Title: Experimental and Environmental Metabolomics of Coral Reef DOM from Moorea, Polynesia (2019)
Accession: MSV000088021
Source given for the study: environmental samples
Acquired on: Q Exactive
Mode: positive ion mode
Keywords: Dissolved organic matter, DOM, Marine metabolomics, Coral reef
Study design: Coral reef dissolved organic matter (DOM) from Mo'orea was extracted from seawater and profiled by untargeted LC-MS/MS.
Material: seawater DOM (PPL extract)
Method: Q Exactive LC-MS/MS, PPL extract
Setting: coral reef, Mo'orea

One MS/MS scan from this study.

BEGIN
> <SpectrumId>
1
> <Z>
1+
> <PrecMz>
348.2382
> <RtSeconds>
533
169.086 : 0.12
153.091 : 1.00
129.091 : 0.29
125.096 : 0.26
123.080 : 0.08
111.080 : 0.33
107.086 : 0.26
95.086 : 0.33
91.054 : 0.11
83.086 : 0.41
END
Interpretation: Ion formula C17H34NO6+; adduct and structure open.
Annotated peaks: 169.086 C9H13O3+ (loss of C8H21NO3); 153.091 C9H13O2+ (loss of C8H21NO4); 129.091 C7H13O2+; 125.096 C8H13O+; 123.080 C8H11O+; 111.080 C7H11O+; 107.086 C8H11+; 95.086 C7H11+; 91.054 C7H7+; 83.086 C6H11+
